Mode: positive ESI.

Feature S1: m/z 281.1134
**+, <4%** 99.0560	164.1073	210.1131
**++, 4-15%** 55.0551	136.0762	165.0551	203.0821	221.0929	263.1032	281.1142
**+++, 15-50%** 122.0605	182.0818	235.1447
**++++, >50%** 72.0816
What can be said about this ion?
C13H17N2O5+; most likely C13H16N2O5 as [M+H]+. No structure assigned. (p = 0.98). tR 353 s.
Candidates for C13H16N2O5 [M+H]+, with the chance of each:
- CC(=O)NCC(=O)NC(Cc1ccc(O)cc1)C(=O)O, p=0.30
- other, p=0.70
Assigned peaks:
- m/z 55.0551 C4H7+
- m/z 72.0816 C4H10N+
- m/z 122.0605 C7H8NO+
- m/z 136.0762 C8H10NO+
- m/z 165.0551 C9H9O3+
- m/z 182.0818 C9H12NO3+ loss of C4H5NO2
- m/z 203.0821 C11H11N2O2+ loss of C2H6O3
- m/z 221.0929 C11H13N2O3+ loss of C2H4O2
- m/z 263.1032 C13H15N2O4+ loss of H2O
- m/z 281.1142 C13H17N2O5+ (precursor)

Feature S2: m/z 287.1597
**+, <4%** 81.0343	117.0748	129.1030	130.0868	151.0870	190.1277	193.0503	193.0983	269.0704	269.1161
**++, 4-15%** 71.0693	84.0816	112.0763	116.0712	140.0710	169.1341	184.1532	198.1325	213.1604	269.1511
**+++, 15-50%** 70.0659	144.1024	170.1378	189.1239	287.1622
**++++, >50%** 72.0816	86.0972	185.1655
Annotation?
C13H23N2O5+; most likely C13H22N2O5 as [M+H]+. No structure assigned. (p = 0.91). tR 353 s.
Assigned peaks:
- m/z 70.0659 C4H8N+
- m/z 72.0816 C4H10N+
- m/z 84.0816 C5H10N+
- m/z 86.0972 C5H12N+
- m/z 112.0763 C6H10NO+
- m/z 116.0712 C5H10NO2+
- m/z 140.0710 C7H10NO2+
- m/z 144.1024 C7H14NO2+
- m/z 169.1341 C9H17N2O+
- m/z 185.1655 C10H21N2O+
- m/z 189.1239 C8H17N2O3+ loss of C5H6O2
- m/z 213.1604 C11H21N2O2+ loss of C2H2O3
- m/z 269.1511 C13H21N2O4+ loss of H2O
- m/z 287.1622 C13H23N2O5+ (precursor)

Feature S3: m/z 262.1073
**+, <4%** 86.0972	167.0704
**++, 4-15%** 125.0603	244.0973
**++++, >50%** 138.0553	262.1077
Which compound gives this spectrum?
C14H16NO4+; most likely C14H15NO4 as [M+H]+. No structure assigned. (p = 0.72). tR 353 s.
Assigned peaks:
- m/z 125.0603 C7H9O2+
- m/z 138.0553 C7H8NO2+
- m/z 244.0973 C14H14NO3+ loss of H2O
- m/z 262.1077 C14H16NO4+ (precursor)

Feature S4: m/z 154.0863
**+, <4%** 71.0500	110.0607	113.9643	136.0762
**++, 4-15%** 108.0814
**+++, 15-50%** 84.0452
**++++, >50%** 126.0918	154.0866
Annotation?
Ion formula C8H12NO2+; adduct and structure open. (p = 1.00). tR 354 s.
Assigned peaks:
- m/z 84.0452 C4H6NO+ loss of C4H6O
- m/z 108.0814 C7H10N+ loss of CH2O2
- m/z 126.0918 C7H12NO+ loss of CO
- m/z 136.0762 C8H10NO+ loss of H2O
- m/z 154.0866 C8H12NO2+ (precursor)

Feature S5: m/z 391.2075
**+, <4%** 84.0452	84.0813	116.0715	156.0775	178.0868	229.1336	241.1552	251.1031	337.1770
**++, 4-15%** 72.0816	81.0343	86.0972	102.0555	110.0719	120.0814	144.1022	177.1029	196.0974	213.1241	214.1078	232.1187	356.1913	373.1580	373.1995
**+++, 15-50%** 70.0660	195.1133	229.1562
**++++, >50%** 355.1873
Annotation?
C17H31N2O8+; most likely C17H30N2O8 as [M+H]+. No structure assigned. (p = 0.95). tR 354 s.
Assigned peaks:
- m/z 70.0660 C4H8N+
- m/z 72.0816 C4H10N+
- m/z 81.0343 C5H5O+
- m/z 86.0972 C5H12N+
- m/z 102.0555 C4H8NO2+
- m/z 120.0814 C8H10N+
- m/z 144.1022 C7H14NO2+
- m/z 177.1029 C10H13N2O+
- m/z 195.1133 C10H15N2O2+
- m/z 196.0974 C10H14NO3+
- m/z 213.1241 C10H17N2O3+
- m/z 214.1078 C10H16NO4+
- m/z 229.1562 C11H21N2O3+
- m/z 232.1187 C10H18NO5+
- m/z 355.1873 C17H27N2O6+ loss of 2 H2O
- m/z 373.1995 C17H29N2O7+ loss of H2O

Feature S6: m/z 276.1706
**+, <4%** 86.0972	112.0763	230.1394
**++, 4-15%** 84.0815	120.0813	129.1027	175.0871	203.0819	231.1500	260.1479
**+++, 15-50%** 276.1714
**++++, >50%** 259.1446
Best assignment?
C15H22N3O2+; most likely C15H21N3O2 as [M+H]+. No structure assigned. Likely class: Carboxylic acids and derivatives. (p = 0.70). tR 354 s.
Candidates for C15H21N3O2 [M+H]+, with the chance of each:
- 3-(4-aminobutyl)-6-benzylpiperazine-2,5-dione, NCCCCC1NC(=O)C(Cc2ccccc2)NC1=O, p=0.39
- other, p=0.61
Assigned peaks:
- m/z 84.0815 C5H10N+
- m/z 120.0813 C8H10N+
- m/z 129.1027 C6H13N2O+
- m/z 175.0871 C10H11N2O+
- m/z 203.0819 C11H11N2O2+ loss of C4H11N
- m/z 231.1500 C14H19N2O+ loss of CH3NO
- m/z 259.1446 C15H19N2O2+ loss of NH3
- m/z 276.1714 C15H22N3O2+ (precursor)

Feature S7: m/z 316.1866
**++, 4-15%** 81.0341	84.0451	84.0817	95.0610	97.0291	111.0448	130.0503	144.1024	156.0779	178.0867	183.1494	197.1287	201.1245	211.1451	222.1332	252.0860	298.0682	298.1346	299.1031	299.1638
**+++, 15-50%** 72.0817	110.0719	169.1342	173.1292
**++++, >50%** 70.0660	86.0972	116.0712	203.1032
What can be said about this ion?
C14H26N3O5+; most likely C14H25N3O5 as [M+H]+. No structure assigned. (p = 0.99). tR 353 s.
Candidates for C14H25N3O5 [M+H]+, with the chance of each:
- Leu-Ser-Pro, CC(C)CC(N)C(=O)NC(CO)C(=O)N1CCCC1C(=O)O, p=0.08
- Ile-Ser-Pro, CCC(C)C(N)C(=O)NC(CO)C(=O)N1CCCC1C(=O)O, p=0.03
- other, p=0.89
Assigned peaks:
- m/z 70.0660 C4H8N+
- m/z 72.0817 C4H10N+
- m/z 81.0341 C5H5O+
- m/z 84.0451 C4H6NO+
- m/z 84.0817 C5H10N+
- m/z 86.0972 C5H12N+
- m/z 95.0610 C5H7N2+
- m/z 97.0291 C5H5O2+
- m/z 110.0719 C5H8N3+
- m/z 111.0448 C6H7O2+
- m/z 116.0712 C5H10NO2+
- m/z 130.0503 C5H8NO3+
- m/z 144.1024 C7H14NO2+
- m/z 156.0779 C6H10N3O2+
- m/z 169.1342 C9H17N2O+
- m/z 173.1292 C8H17N2O2+
- m/z 183.1494 C10H19N2O+
- m/z 197.1287 C10H17N2O2+
- m/z 201.1245 C9H17N2O3+
- m/z 203.1032 C8H15N2O4+
- m/z 211.1451 C11H19N2O2+

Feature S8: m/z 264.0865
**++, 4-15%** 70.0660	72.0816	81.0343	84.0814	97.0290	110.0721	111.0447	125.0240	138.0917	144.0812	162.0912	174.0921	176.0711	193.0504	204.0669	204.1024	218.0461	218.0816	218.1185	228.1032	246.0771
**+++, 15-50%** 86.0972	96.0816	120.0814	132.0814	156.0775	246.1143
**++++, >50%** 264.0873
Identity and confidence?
Best ion formula, uncertain: C13H14NO5+. Another ion of the same compound would help confirm this. (p = 0.81). tR 352 s.
Assigned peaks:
- m/z 70.0660 C4H8N+
- m/z 81.0343 C5H5O+
- m/z 84.0814 C5H10N+
- m/z 96.0816 C6H10N+
- m/z 97.0290 C5H5O2+
- m/z 111.0447 C6H7O2+
- m/z 120.0814 C8H10N+
- m/z 125.0240 C6H5O3+
- m/z 132.0814 C9H10N+
- m/z 144.0812 C10H10N+
- m/z 162.0912 C10H12NO+
- m/z 174.0921 C11H12NO+ loss of C2H2O4
- m/z 176.0711 C10H10NO2+ loss of C3H4O3
- m/z 193.0504 C10H9O4+ loss of C3H5NO
- m/z 204.0669 C11H10NO3+ loss of C2H4O2
- m/z 218.0461 C11H8NO4+ loss of C2H6O
- m/z 218.0816 C12H12NO3+ loss of CH2O2
- m/z 246.0771 C13H12NO4+ loss of H2O
- m/z 264.0873 C13H14NO5+ (precursor)

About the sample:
Source given for the study: cereal vinegar sediment (food)
MS platform: Q Exactive HF-X
Extract: 80% methanol
Method: positive mode, HSS T3, Q Exactive HF-X
Material: cereal vinegar sediment
Title: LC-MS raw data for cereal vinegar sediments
Keywords: cereal vinegar sediment, LC-MS
